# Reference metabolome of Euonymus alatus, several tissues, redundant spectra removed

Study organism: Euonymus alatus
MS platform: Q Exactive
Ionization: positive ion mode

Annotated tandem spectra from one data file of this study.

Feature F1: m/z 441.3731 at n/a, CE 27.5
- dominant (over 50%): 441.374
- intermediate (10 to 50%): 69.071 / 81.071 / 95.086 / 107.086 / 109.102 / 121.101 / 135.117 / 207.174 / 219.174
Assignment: Ion formula C30H49O2+; adduct and structure open. Likely class: Prenol lipids.
Annotated peaks: 441.374 precursor; 219.174 C15H23O+; 207.174 C14H23O+; 135.117 C10H15+; 121.101 C9H13+; 109.102 C8H13+; 107.086 C8H11+; 95.086 C7H11+; 81.071 C6H9+; 69.071 C5H9+

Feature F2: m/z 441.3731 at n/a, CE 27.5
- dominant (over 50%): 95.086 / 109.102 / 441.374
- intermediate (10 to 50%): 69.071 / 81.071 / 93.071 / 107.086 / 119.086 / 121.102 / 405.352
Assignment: Ion formula C30H49O2+; adduct and structure open.
Candidates for C30H48O2 [M+H]+, with the chance of each: allobetulone, CC1(C)CCC23CCC4(C)C(CCC5C6(C)CCC(=O)C(C)(C)C6CCC54C)C2C1OC3, p=8%; Betulinaldehyde, C=C(C)C1CCC2(C=O)CCC3(C)C(CCC4C5(C)CCC(O)C(C)(C)C5CCC43C)C12, p=4%; CC1(C)CCC23CCC4(C)C(CCC5C6(C)C(=O)CCC(C)(C)C6CCC54C)C2C1OC3, p=4%; C=C(C=O)C1CCC2(C)CCC3(C)C(CCC4C5(C)CCC(O)C(C)(C)C5CCC43C)C12, p=3%; none of these, p=81%
Annotated peaks: 441.374 precursor; 405.352 C30H45+; 121.102 C9H13+; 119.086 C9H11+; 109.102 C8H13+; 107.086 C8H11+; 95.086 C7H11+; 93.071 C7H9+; 81.071 C6H9+; 69.071 C5H9+

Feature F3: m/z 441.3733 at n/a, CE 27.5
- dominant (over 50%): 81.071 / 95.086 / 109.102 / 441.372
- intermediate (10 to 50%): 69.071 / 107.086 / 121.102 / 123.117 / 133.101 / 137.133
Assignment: Ion formula C30H49O2+; adduct and structure open.
Annotated peaks: 441.372 precursor; 137.133 C10H17+; 133.101 C10H13+; 123.117 C9H15+; 121.102 C9H13+; 109.102 C8H13+; 107.086 C8H11+; 95.086 C7H11+; 81.071 C6H9+; 69.071 C5H9+

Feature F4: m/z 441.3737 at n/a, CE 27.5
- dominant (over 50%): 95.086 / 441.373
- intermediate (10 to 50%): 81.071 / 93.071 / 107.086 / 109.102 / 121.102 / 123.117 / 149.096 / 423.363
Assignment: Ion C30H49O2+, likely [M+H]+ of C30H48O2; structure open.
Candidates for C30H48O2 [M+H]+, with the chance of each: allobetulone, CC1(C)CCC23CCC4(C)C(CCC5C6(C)CCC(=O)C(C)(C)C6CCC54C)C2C1OC3, p=8%; Canophyllal, CC1C(=O)CCC2C1(C)CCC1C2(C)CCC2(C)C3CC(C)(C)CCC3(C=O)CCC12C, p=6%; none of these, p=86%
Annotated peaks: 441.373 precursor; 423.363 C30H47O+; 149.096 C10H13O+; 123.117 C9H15+; 121.102 C9H13+; 109.102 C8H13+; 107.086 C8H11+; 95.086 C7H11+; 93.071 C7H9+; 81.071 C6H9+

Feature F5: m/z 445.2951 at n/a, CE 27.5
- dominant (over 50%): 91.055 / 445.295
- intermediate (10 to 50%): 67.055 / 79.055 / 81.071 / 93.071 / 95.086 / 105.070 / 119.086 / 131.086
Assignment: Ion formula C27H41O5+; adduct and structure open.
Annotated peaks: 445.295 precursor; 131.086 C10H11+; 119.086 C9H11+; 105.070 C8H9+; 95.086 C7H11+; 93.071 C7H9+; 91.055 C7H7+; 81.071 C6H9+; 79.055 C6H7+; 67.055 C5H7+

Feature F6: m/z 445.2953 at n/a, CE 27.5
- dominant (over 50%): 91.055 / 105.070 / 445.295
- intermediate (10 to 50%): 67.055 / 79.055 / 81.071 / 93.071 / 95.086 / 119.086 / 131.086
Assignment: Ion formula C27H41O5+; adduct and structure open.
Annotated peaks: 445.295 precursor; 131.086 C10H11+; 119.086 C9H11+; 105.070 C8H9+; 95.086 C7H11+; 93.071 C7H9+; 91.055 C7H7+; 81.071 C6H9+; 79.055 C6H7+; 67.055 C5H7+

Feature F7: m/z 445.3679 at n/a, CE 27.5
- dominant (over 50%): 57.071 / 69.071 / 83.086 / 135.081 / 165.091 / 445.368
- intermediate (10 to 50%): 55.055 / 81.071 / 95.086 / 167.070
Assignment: Ion formula C29H49O3+; adduct and structure open.
Candidates for C29H48O3 [M+H]+, with the chance of each: CC(=CCC1=C(C)C(=O)C2(C)OC2(C)C1=O)CCCC(C)CCCC(C)CCCC(C)C, p=7%; CCCCCCCCCCCCCCCCC1(C)CCc2c(C=O)c(O)c(C)c(C)c2O1, p=4%; none of these, p=89%
Annotated peaks: 445.368 precursor; 167.070 C9H11O3+; 165.091 C10H13O2+; 135.081 C9H11O+; 95.086 C7H11+; 83.086 C6H11+; 81.071 C6H9+; 69.071 C5H9+; 57.071 C4H9+; 55.055 C4H7+

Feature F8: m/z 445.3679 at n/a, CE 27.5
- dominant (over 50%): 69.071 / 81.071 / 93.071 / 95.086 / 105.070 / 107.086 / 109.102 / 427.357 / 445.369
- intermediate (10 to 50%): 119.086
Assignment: Ion formula C29H49O3+; adduct and structure open.
Annotated peaks: 445.369 precursor; 119.086 C9H11+; 109.102 C8H13+; 107.086 C8H11+; 105.070 C8H9+; 95.086 C7H11+; 93.071 C7H9+; 81.071 C6H9+; 69.071 C5H9+

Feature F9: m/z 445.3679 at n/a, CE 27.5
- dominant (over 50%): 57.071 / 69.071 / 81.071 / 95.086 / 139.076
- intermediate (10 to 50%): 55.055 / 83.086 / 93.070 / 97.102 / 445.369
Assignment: Ion formula C29H49O3+; adduct and structure open.
Candidates for C29H48O3 [M+H]+, with the chance of each: CC(=CC(=O)c1c(C)c(O)c(C)c(C)c1O)CCCC(C)CCCC(C)CCCC(C)C, p=6%; CC(=CCC1=C(C)C(=O)C2(C)OC2(C)C1=O)CCCC(C)CCCC(C)CCCC(C)C, p=3%; Cc1c(C)c2c(c(C=O)c1O)CCC(C)(CCCC(C)CCCC(C)CCCC(C)C)O2, p=3%; Cc1cc2c(c(C)c1O)C(=O)CC(C)(CCCC(C)CCCC(C)CCCCC(C)C)O2 (in silico), p=3%; none of these, p=85%
Annotated peaks: 445.369 precursor; 139.076 C8H11O2+; 97.102 C7H13+; 95.086 C7H11+; 93.070 C7H9+; 83.086 C6H11+; 81.071 C6H9+; 69.071 C5H9+; 57.071 C4H9+; 55.055 C4H7+

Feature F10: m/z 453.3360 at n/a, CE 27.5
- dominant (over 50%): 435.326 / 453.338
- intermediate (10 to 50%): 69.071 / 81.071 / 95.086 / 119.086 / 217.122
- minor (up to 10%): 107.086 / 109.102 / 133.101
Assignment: Ion formula C30H45O3+; adduct and structure open.
Annotated peaks: 453.338 precursor; 435.326 C30H43O2+; 217.122 C14H17O2+; 133.101 C10H13+; 119.086 C9H11+; 109.102 C8H13+; 107.086 C8H11+; 95.086 C7H11+; 81.071 C6H9+; 69.071 C5H9+

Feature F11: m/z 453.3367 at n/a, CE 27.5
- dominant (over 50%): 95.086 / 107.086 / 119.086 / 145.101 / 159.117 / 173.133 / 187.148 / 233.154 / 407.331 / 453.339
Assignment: Ion formula C30H45O3+; adduct and structure open.
Annotated peaks: 453.339 precursor; 407.331 C29H43O+; 233.154 C15H21O2+; 187.148 C14H19+; 173.133 C13H17+; 159.117 C12H15+; 145.101 C11H13+; 119.086 C9H11+; 107.086 C8H11+; 95.086 C7H11+

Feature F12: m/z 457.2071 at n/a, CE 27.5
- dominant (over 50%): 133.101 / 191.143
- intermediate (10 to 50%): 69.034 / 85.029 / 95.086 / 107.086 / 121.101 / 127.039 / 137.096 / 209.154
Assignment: Ion C22H33O10+, likely [M+H]+ of C22H32O10; structure open.
Candidates for C22H32O10 [M+H]+, with the chance of each: CC1=CC(=O)CC(C)(C)C1C=CC(C)OC1OC(COC(=O)CC(=O)O)C(O)C(O)C1O (in silico), p=19%; none of these, p=81%
Annotated peaks: 209.154 C13H21O2+; 191.143 C13H19O+; 137.096 C9H13O+; 133.101 C10H13+; 127.039 C6H7O3+; 121.101 C9H13+; 107.086 C8H11+; 95.086 C7H11+; 85.029 C4H5O2+; 69.034 C4H5O+

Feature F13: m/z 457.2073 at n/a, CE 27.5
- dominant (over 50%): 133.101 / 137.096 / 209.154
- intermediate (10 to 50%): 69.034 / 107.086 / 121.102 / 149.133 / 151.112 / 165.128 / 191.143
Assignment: Ion formula C22H33O10+; adduct and structure open. Likely class: Fatty Acyls.
Annotated peaks: 209.154 C13H21O2+; 191.143 C13H19O+; 165.128 C11H17O+; 151.112 C10H15O+; 149.133 C11H17+; 137.096 C9H13O+; 133.101 C10H13+; 121.102 C9H13+; 107.086 C8H11+; 69.034 C4H5O+

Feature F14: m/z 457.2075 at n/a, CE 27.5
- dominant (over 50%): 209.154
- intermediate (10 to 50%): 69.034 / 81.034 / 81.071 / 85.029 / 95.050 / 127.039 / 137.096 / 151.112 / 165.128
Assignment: Ion formula C22H33O10+; adduct and structure open.
Annotated peaks: 209.154 C13H21O2+; 165.128 C11H17O+; 151.112 C10H15O+; 137.096 C9H13O+; 127.039 C6H7O3+; 95.050 C6H7O+; 85.029 C4H5O2+; 81.071 C6H9+; 81.034 C5H5O+; 69.034 C4H5O+

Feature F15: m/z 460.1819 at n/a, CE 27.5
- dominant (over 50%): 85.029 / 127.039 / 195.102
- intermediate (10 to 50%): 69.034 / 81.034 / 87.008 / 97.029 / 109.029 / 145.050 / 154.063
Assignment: Ion C20H30NO11+, likely [M+NH4]+ of C20H26O11; structure open.
Candidates for C20H26O11 [M+NH4]+, with the chance of each: C=CCc1cc(OC)c(OC2OC(COC(=O)CC(=O)O)C(O)C(O)C2O)c(OC)c1 (in silico), p=11%; none of these, p=89%
Annotated peaks: 195.102 C11H15O3+; 154.063 C8H10O3+•; 145.050 C6H9O4+; 127.039 C6H7O3+; 109.029 C6H5O2+; 97.029 C5H5O2+; 87.008 C3H3O3+; 85.029 C4H5O2+; 81.034 C5H5O+; 69.034 C4H5O+

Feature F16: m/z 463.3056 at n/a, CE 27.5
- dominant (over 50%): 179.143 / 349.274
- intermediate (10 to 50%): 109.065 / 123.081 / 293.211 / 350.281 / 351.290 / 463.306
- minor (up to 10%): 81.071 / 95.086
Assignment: Ion formula C27H43O6+; adduct and structure open. Likely class: Fatty Acyls.
Annotated peaks: 463.306 precursor; 351.290 C22H39O3+; 349.274 C22H37O3+; 293.211 C18H29O3+; 179.143 C12H19O+; 123.081 C8H11O+; 109.065 C7H9O+; 95.086 C7H11+; 81.071 C6H9+

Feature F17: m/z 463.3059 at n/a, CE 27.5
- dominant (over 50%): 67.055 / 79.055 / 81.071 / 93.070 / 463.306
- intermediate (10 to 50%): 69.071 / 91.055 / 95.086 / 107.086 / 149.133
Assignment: Ion formula C27H43O6+; adduct and structure open.
Annotated peaks: 463.306 precursor; 149.133 C11H17+; 107.086 C8H11+; 95.086 C7H11+; 93.070 C7H9+; 91.055 C7H7+; 81.071 C6H9+; 79.055 C6H7+; 69.071 C5H9+; 67.055 C5H7+

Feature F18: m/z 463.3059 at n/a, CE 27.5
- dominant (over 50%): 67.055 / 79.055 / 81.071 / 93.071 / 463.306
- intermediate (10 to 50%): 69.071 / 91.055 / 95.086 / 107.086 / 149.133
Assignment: Ion formula C27H43O6+; adduct and structure open.
Annotated peaks: 463.306 precursor; 149.133 C11H17+; 107.086 C8H11+; 95.086 C7H11+; 93.071 C7H9+; 91.055 C7H7+; 81.071 C6H9+; 79.055 C6H7+; 69.071 C5H9+; 67.055 C5H7+

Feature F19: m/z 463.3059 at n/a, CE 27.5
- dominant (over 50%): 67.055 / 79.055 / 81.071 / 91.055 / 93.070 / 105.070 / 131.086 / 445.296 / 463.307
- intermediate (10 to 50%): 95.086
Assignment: Ion formula C27H43O6+; adduct and structure open.
Annotated peaks: 463.307 precursor; 445.296 C27H41O5+; 131.086 C10H11+; 105.070 C8H9+; 95.086 C7H11+; 93.070 C7H9+; 91.055 C7H7+; 81.071 C6H9+; 79.055 C6H7+; 67.055 C5H7+

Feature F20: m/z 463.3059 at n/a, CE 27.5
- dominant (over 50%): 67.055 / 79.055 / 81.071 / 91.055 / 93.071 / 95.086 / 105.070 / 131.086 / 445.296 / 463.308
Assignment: Ion formula C27H43O6+; adduct and structure open.
Annotated peaks: 463.308 precursor; 445.296 C27H41O5+; 131.086 C10H11+; 105.070 C8H9+; 95.086 C7H11+; 93.071 C7H9+; 91.055 C7H7+; 81.071 C6H9+; 79.055 C6H7+; 67.055 C5H7+

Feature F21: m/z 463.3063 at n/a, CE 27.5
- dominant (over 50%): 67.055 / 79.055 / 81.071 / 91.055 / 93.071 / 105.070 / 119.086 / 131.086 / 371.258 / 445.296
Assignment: Ion formula C27H43O6+; adduct and structure open.
Annotated peaks: 445.296 C27H41O5+; 371.258 C24H35O3+; 131.086 C10H11+; 119.086 C9H11+; 105.070 C8H9+; 93.071 C7H9+; 91.055 C7H7+; 81.071 C6H9+; 79.055 C6H7+; 67.055 C5H7+

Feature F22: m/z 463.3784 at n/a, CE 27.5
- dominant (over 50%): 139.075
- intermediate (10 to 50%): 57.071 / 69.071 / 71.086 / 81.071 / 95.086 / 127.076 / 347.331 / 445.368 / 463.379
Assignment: Ion formula C29H51O4+; adduct and structure open.
Annotated peaks: 463.379 precursor; 445.368 C29H49O3+; 347.331 C24H43O+; 139.075 C8H11O2+; 127.076 C7H11O2+; 95.086 C7H11+; 81.071 C6H9+; 71.086 C5H11+; 69.071 C5H9+; 57.071 C4H9+

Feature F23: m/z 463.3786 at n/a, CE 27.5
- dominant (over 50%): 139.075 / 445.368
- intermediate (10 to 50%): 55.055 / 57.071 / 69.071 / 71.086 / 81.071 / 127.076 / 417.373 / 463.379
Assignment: Ion formula C29H51O4+; adduct and structure open.
Annotated peaks: 463.379 precursor; 445.368 C29H49O3+; 417.373 C28H49O2+; 139.075 C8H11O2+; 127.076 C7H11O2+; 81.071 C6H9+; 71.086 C5H11+; 69.071 C5H9+; 57.071 C4H9+; 55.055 C4H7+

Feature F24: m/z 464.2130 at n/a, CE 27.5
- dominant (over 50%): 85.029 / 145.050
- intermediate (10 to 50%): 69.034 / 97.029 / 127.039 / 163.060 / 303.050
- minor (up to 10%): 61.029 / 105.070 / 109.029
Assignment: Ion C20H34NO11+, likely [M+NH4]+ of C20H30O11; structure open.
Candidates for C20H30O11 [M+NH4]+, with the chance of each: OCC1OC(OCC2OC(OCCc3ccccc3)C(O)C(O)C2O)C(O)C(O)C1O, p=13%; Phenethyl sophoroside, OCC1OC(OC2C(OCCc3ccccc3)OC(CO)C(O)C2O)C(O)C(O)C1O, p=7%; none of these, p=80%
Annotated peaks: 163.060 C6H11O5+; 145.050 C6H9O4+; 127.039 C6H7O3+; 109.029 C6H5O2+; 105.070 C8H9+; 97.029 C5H5O2+; 85.029 C4H5O2+; 69.034 C4H5O+; 61.029 C2H5O2+

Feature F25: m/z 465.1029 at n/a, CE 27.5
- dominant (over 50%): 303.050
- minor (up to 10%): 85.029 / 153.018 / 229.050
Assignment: Level 2: Hyperoside | C21H20O12 | [M+H]+ | O=c1c(OC2OC(CO)C(O)C(O)C2O)c(-c2ccc(O)c(O)c2)oc2cc(O)cc(O)c12 Ambiguous: Isoquercitroside (O=c1c(OC2OC(C(O)CO)C(O)C2O)c(-c2ccc(O)c(O)c2)oc2cc(O)cc(O)c12) fits too.
Annotated peaks: 303.050 C15H11O7+; 229.050 C13H9O4+; 153.018 C7H5O4+; 85.029 C4H5O2+

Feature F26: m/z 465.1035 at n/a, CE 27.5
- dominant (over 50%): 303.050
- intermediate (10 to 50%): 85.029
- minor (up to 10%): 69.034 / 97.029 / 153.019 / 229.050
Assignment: [M+H]+, C21H20O12, O=c1c(OC2OC(CO)C(O)C(O)C2O)c(-c2ccc(O)c(O)c2)oc2cc(O)cc(O)c12, Hyperoside [level 2] The spectrum does not separate it from Isoquercitroside (O=c1c(OC2OC(C(O)CO)C(O)C2O)c(-c2ccc(O)c(O)c2)oc2cc(O)cc(O)c12).
Annotated peaks: 303.050 C15H11O7+; 229.050 C13H9O4+; 153.019 C7H5O4+; 97.029 C5H5O2+; 85.029 C4H5O2+; 69.034 C4H5O+

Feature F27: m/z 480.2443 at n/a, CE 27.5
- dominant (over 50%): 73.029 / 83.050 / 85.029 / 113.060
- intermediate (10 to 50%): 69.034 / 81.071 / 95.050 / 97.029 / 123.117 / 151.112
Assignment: Ion C21H38NO11+, likely [M+NH4]+ of C21H34O11; structure open.
Annotated peaks: 151.112 C10H15O+; 123.117 C9H15+; 113.060 C6H9O2+; 97.029 C5H5O2+; 95.050 C6H7O+; 85.029 C4H5O2+; 83.050 C5H7O+; 81.071 C6H9+; 73.029 C3H5O2+; 69.034 C4H5O+

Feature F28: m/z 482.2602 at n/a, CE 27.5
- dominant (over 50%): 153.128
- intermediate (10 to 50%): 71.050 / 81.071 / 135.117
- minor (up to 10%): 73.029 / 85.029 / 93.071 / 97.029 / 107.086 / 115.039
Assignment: Ion C21H40NO11+, likely [M+NH4]+ of C21H36O11; structure open.
Candidates for C21H36O11 [M+NH4]+, with the chance of each: C=CC1(C)CCC(C(C)(C)OC2OC(COC3OCC(O)(CO)C3O)C(O)C(O)C2O)O1, p=13%; CC1(C)C2CCC(O)(COC3OC(COC4OCC(O)(CO)C4O)C(O)C(O)C3O)C1C2, p=4%; CC1(C)OC2(C)CCC1CC2OC1OC(COC2OCC(O)(CO)C2O)C(O)C(O)C1O, p=4%; Linalool oxide D 3-[apiosyl-(1->6)-glucoside], C=CC1(C)CCC(OC2OC(COC3OCC(O)(CO)C3O)C(O)C(O)C2O)C(C)(C)O1, p=4%; none of these, p=75%
Annotated peaks: 153.128 C10H17O+; 135.117 C10H15+; 115.039 C5H7O3+; 107.086 C8H11+; 97.029 C5H5O2+; 93.071 C7H9+; 85.029 C4H5O2+; 81.071 C6H9+; 73.029 C3H5O2+; 71.050 C4H7O+

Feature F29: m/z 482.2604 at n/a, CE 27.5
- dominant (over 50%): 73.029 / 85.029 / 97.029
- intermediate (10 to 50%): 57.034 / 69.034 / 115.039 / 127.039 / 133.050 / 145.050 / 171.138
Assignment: Ion C21H40NO11+, likely [M+NH4]+ of C21H36O11; structure open.
Annotated peaks: 171.138 C10H19O2+; 145.050 C6H9O4+; 133.050 C5H9O4+; 127.039 C6H7O3+; 115.039 C5H7O3+; 97.029 C5H5O2+; 85.029 C4H5O2+; 73.029 C3H5O2+; 69.034 C4H5O+; 57.034 C3H5O+

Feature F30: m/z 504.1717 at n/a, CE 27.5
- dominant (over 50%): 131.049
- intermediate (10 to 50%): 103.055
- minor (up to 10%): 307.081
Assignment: Ion C21H30NO13+, likely [M+NH4]+ of C21H26O13; structure open.
Annotated peaks: 131.049 C9H7O+; 103.055 C8H7+
